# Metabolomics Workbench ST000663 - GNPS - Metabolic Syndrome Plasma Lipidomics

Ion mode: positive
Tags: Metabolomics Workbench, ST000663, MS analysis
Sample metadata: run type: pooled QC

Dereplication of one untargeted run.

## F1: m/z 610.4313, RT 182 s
above 30% of base peak: 610.4304 [precursor], 417.3724 [C28H49O2+], 151.0754 [C9H11O2+], 557.3817 [C34H53O6+ (loss of 2 H2O + NH3)] | 10-30%: 482.3755 [C32H50O3+•] | below 10%: 593.4012 [C34H57O8+ (loss of NH3)], 441.3682, 481.3631, 291.0850 [C15H15O6+], 141.0158, 575.4040, 355.0751, 279.2337
Best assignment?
Likely formula C34H56O8 ([M+NH4]+, ion C34H60NO8+). Likely class: Prenol lipids. Estimated probability 0.99.
Possible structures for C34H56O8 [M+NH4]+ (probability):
Cc1c(OC2OC(C(=O)O)C(O)C(O)C2O)cc2c(c1C)OC(C)(CCCC(C)CCCC(C)CCCC(C)C)CC2 (in silico) (0.19)
none of these (0.81)

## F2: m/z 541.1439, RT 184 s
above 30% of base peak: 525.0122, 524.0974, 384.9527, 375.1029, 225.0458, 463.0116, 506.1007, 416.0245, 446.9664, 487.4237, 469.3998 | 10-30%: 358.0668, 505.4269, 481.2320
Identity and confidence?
No annotation.

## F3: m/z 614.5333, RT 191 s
above 30% of base peak: 281.2455 [C18H33O2+], 317.2692 [C18H37O4+], 579.4944 [C36H67O5+ (loss of H2O + NH3)], 299.2547, 597.5062 [C36H69O6+ (loss of NH3)], 561.4897 [C36H65O4+ (loss of 2 H2O + NH3)], 263.2390 | 10-30%: 245.2281, 579.1125, 505.0700 | below 10%: 281.0471, 563.0747, 297.2432 [C18H33O3+], 489.0522
What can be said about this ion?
Ion formula C36H72NO6+; adduct and structure open. Estimated probability 0.95.

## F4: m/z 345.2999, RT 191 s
above 30% of base peak: 327.2887 [C20H39O3+ (loss of H2O)], 253.2510 [C17H33O+ (loss of C3H8O3)] | 10-30%: 328.0838, 345.3047 | below 10%: 57.0727, 283.2645 [C18H35O2+ (loss of C2H6O2)], 235.2408 [C17H31+], 123.1178 [C9H15+], 85.1006 [C6H13+], 71.0848 [C5H11+], 271.2615 [C17H35O2+ (loss of C3H6O2)], 95.0853 [C7H11+], 285.0971, 89.0572
Annotation?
Ion formula C20H41O4+; adduct and structure open. Likely class: Glycerolipids. Estimated probability 1.00.

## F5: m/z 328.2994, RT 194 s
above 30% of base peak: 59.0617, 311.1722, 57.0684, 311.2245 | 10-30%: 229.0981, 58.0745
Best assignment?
No annotation.

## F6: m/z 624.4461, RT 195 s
above 30% of base peak: 431.3877 [C29H51O2+], 624.4455 [precursor], 165.0906 [C10H13O2+] | 10-30%: 607.4130 | below 10%: 589.4047
What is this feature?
Likely formula C35H58O8 ([M+NH4]+, ion C35H62NO8+). Likely class: Prenol lipids. Estimated probability 1.00.
Possible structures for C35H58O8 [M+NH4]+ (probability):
Cc1c(C)c2c(c(C)c1OC1OC(C(=O)O)C(O)C(O)C1O)CCC(C)(CCCC(C)CCCC(C)CCCC(C)C)O2 (in silico) (0.23)
none of these (0.77)

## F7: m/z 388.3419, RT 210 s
above 30% of base peak: 371.3146 [C22H43O4+ (loss of NH3)], 129.0530 | 10-30%: 259.1904 [C14H27O4+], 147.0645 [C6H11O4+], 241.1777, 371.2187 | below 10%: 309.2737, 111.0419, 55.0575, 371.2401, 89.0600, 309.2837
Identity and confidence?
Ion formula C22H46NO4+; adduct and structure open. Another ion of the same compound would help confirm this. Estimated probability 0.92.

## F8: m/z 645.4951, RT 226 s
above 30% of base peak: 645.4966 [precursor], 184.0728 [C5H15NO4P+] | below 10%: 610.1093, 627.4677, 125.0014, 490.0481, 367.2142
What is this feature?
SM 30:2;O2, C35H69N2O6P, [M+H]+; sphingomyelin by its class-specific fragments.

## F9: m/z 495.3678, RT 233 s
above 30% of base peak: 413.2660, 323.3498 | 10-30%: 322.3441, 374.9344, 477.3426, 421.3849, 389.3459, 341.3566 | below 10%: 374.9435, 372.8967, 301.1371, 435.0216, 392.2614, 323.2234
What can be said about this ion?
Unassigned.

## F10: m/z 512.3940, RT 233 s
above 30% of base peak: 421.3652 [C27H49O3+ (loss of C2H5NO3)], 512.3924 [precursor], 495.3676 [C29H51O6+ (loss of NH3)], 467.3717 [C28H51O5+ (loss of CH3NO)], 379.3565 [C25H47O2+], 477.3589 [C29H49O5+ (loss of H2O + NH3)], 449.3636 [C28H49O4+ (loss of CH5NO2)] | 10-30%: 323.3311 [C22H43O+], 431.3537 [C28H47O3+ (loss of CH7NO3)], 407.3533 [C26H47O3+], 333.3146 [C23H41O+], 389.3376, 435.3528, 361.3463 [C25H45O+]
Which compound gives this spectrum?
Likely formula C29H50O6 ([M+NH4]+, ion C29H54NO6+). Estimated probability 0.87.

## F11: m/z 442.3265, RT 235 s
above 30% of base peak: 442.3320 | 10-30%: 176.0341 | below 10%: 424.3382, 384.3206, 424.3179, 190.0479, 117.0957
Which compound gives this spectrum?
No annotation.

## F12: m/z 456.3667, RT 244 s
above 30% of base peak: 439.3438 [C26H47O5+ (loss of NH3)], 351.3260 [C23H43O2+], 456.3705 [precursor], 333.3132 [C23H41O+] | 10-30%: 315.3037 [C23H39+], 361.3097 [C24H41O2+ (loss of C2H9NO3)] | below 10%: 421.3319 [C26H45O4+ (loss of H2O + NH3)], 379.3248, 317.3224, 335.3324 [C23H43O+], 415.2767, 279.2316 [C18H31O2+], 395.3572, 127.0759 [C7H11O2+]
Which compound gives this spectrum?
Likely formula C26H46O5 ([M+NH4]+, ion C26H50NO5+). Estimated probability 0.98.
Possible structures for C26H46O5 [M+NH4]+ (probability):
CCCCCCCCCCCCCCCCCC=C1CC(CO)(COC(C)=O)OC1=O (0.46)
none of these (0.54)

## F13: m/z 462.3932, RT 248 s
above 30% of base peak: 444.3834 [C29H50NO2+ (loss of H2O)], 462.3945 [precursor] | 10-30%: 427.3555 [C29H47O2+ (loss of H2O + NH3)], 203.1057 [C13H15O2+] | below 10%: 166.0860 [C9H12NO2+], 151.0742 [C9H11O2+], 165.0901 [C10H13O2+], 178.0855, 417.3721, 189.0898, 217.1231, 177.0909
Annotation?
Tentative composition C29H52NO3+. Estimated probability 0.67.

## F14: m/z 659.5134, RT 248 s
above 30% of base peak: 659.5100 [precursor], 599.4324 [C33H62NO6P+•], 184.0731 [C5H15NO4P+] | below 10%: 597.4246, 599.4667, 617.4424, 413.2563, 624.1583, 615.2205, 545.2804, 443.3000
What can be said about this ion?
Lipid: SM 31:2;O2 (C36H71N2O6P, [M+H]+).

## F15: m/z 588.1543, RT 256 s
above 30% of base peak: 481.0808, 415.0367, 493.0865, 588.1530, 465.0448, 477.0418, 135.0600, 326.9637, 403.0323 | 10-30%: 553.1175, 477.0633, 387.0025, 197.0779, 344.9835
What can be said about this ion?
Unassigned.

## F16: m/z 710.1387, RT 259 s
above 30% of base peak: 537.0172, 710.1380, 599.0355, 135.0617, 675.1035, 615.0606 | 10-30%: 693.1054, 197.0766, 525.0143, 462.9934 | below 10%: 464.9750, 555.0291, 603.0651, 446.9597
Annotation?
Unknown.

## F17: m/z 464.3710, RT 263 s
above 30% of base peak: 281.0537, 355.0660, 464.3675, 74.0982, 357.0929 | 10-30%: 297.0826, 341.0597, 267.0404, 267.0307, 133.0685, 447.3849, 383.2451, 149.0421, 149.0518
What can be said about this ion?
No confident match or formula.

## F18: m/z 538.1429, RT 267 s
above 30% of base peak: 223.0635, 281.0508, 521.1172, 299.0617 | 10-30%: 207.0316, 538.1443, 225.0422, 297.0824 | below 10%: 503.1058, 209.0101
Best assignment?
Not annotated.

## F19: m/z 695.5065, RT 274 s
above 30% of base peak: 695.5112 [precursor], 636.4377 [C34H64NNaO6P+ (loss of C3H9N)] | 10-30%: 512.4471 [C34H58NO2+] | below 10%: 472.4572, 637.4249, 490.4689, 580.5385, 677.5074, 635.4220, 59.0602 [C2H7N2+], 575.0947, 540.0659, 678.4904, 660.4623
Best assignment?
Lipid SM 32:2;O2 (C37H73N2O6P, [M+Na]+); chains and positions are not fixed. Estimated probability 0.92.

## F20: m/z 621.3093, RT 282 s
above 30% of base peak: 621.3072 [precursor], 509.1839 [C25H35O7P2+] | 10-30%: 565.2456 [C29H43O7P2+ (loss of C4H8)], 453.1201 [C21H27O7P2+] | below 10%: 223.0509 [C11H12O3P+], 279.1119 [C8H25O6P2+], 335.1778, 271.2050 [C19H27O+], 433.1530 [C19H31O7P2+], 397.0583 [C17H19O7P2+], 215.1428 [C15H19O+], 243.1749
Which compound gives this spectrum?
Likely formula C33H50O7P2 ([M+H]+, ion C33H51O7P2+). Likely class: Benzene and substituted derivatives. Estimated probability 0.95.
Possible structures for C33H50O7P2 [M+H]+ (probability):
CC(C)(C)c1ccc(OP2OCC3(CO2)COP(=O)(Oc2ccc(C(C)(C)C)cc2C(C)(C)C)OC3)c(C(C)(C)C)c1 (0.30)
CC(C)(C)c1ccc(OP2(=O)OCC3(CO2)COP(=O)(c2ccc(C(C)(C)C)cc2C(C)(C)C)OC3)c(C(C)(C)C)c1 (in silico) (0.04)
none of these (0.66)

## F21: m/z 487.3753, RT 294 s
above 30% of base peak: 487.3799 [precursor], 427.3578 [C29H47O2+ (loss of C2H4O2)], 445.3687 [C29H49O3+ (loss of C2H2O)] | 10-30%: 165.0905 [C10H13O2+], 203.1062 [C13H15O2+], 231.1380 [C15H19O2+] | below 10%: 191.1052, 177.0914 [C11H13O2+], 205.1239, 189.0888, 217.1237, 151.0743 [C9H11O2+], 175.0747 [C11H11O2+], 245.1598
Best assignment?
Ion formula C31H51O4+; adduct and structure open. Likely class: Prenol lipids. Estimated probability 1.00.

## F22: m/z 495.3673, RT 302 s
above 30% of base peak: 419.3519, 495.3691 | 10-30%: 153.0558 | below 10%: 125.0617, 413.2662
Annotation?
Unassigned.

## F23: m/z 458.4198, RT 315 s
above 30% of base peak: 458.4185 [precursor] | 10-30%: 325.3105 [C21H41O2+], 174.1485 [C9H20NO2+] | below 10%: 156.1385 [C9H18NO+], 440.4167, 98.0965 [C6H12N+], 95.0870, 81.0730, 138.1248, 112.1178
What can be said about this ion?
Likely formula C27H55NO4 ([M+H]+, ion C27H56NO4+). Likely class: Fatty Acyls. Estimated probability 0.94.
Possible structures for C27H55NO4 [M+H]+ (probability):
CCCCCCCCCCCCCCCCCC(=O)OC(C)CN(CC(C)O)CC(C)O (in silico) (0.10)
none of these (0.90)

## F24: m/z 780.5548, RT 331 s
above 30% of base peak: 780.5504 [precursor], 357.0672, 184.0726 [C5H15NO4P+], 373.0980, 745.1885 | 10-30%: 447.1164, 431.0850, 356.0685, 355.0685, 358.0675 [C14H17NO8P+], 371.0999, 372.0992, 374.0978, 343.0147
Identity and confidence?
phosphatidylcholine; PC 36:5; C44H78NO8P; [M+H]+.

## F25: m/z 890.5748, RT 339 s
above 30% of base peak: 613.5176 [C40H69O4+] | 10-30%: 890.5757 [precursor], 873.5496 [C46H82O13P+ (loss of NH3)] | below 10%: 327.2897 [C20H39O3+]
What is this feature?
Likely formula C46H81O13P ([M+NH4]+, ion C46H85NO13P+). Likely class: Glycerophospholipids. Estimated probability 0.99.

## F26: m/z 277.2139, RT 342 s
above 30% of base peak: 235.1690 [C15H23O2+ (loss of C3H6)] | 10-30%: 277.2158 [precursor], 179.1058 [C11H15O2+ (loss of C7H14)] | below 10%: 57.0742
Annotation?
Likely formula C18H28O2 ([M+H]+, ion C18H29O2+). Estimated probability 0.97.

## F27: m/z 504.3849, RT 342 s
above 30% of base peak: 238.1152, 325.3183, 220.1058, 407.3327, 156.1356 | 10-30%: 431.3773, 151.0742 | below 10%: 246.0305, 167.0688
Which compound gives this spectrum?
Unassigned.

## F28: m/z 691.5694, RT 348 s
above 30% of base peak: 691.5729 [precursor], 184.0733 [C5H15NO4P+] | below 10%: 374.0958, 358.0657, 357.0679, 283.0502, 359.0678, 355.0710, 376.0850, 86.0988, 287.0076
Annotation?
Level 3: SM 33:0;O2 | C38H79N2O6P | [M+H]+. Sum composition; the individual chains are not resolved.

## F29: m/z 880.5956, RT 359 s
above 30% of base peak: 603.5336 [C39H71O4+] | 10-30%: 863.5605 [C45H84O13P+ (loss of NH3)] | below 10%: 820.5157
Which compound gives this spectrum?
Likely formula C45H83O13P ([M+NH4]+, ion C45H87NO13P+). Likely class: Glycerophospholipids. Estimated probability 1.00.

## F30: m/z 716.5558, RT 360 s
above 30% of base peak: 716.5579 [precursor], 429.0887 | 10-30%: 184.0735 [C5H15NO4P+], 355.0691, 371.1039, 698.5590, 445.1209, 237.0794, 341.0184 | below 10%: 281.0516, 536.5056 [C34H66NO3+], 518.4911 [C34H64NO2+], 681.1854, 264.2709
What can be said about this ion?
Level 3: PC O-32:2 | C40H78NO7P | [M+H]+.

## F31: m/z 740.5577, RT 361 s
above 30% of base peak: 740.5562 [precursor] | 10-30%: 599.5019 [C39H67O4+], 184.0734 [C5H15NO4P+] | below 10%: 729.5869, 598.4883, 692.5059, 699.2064
Annotation?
[M+H]+ of PC O-34:4, C42H78NO7P (rule-based lipid annotation).

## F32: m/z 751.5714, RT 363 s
above 30% of base peak: 751.5718 | 10-30%: 692.4988 [C38H72NNaO6P+ (loss of C3H9N)], 568.5052 | below 10%: 549.4974, 476.3076
Which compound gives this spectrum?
Lipid SM 36:2;O2 (C41H81N2O6P, [M+Na]+); chains and positions are not fixed. Estimated probability 0.96.

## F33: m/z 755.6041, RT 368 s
above 30% of base peak: 755.6026 [precursor], 184.0736 [C5H15NO4P+] | below 10%: 696.4667, 572.4702, 185.0746
Identity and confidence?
SM 38:3;O2, C43H83N2O6P, [M+H]+; sphingomyelin by its class-specific fragments. Sum composition; the individual chains are not resolved.
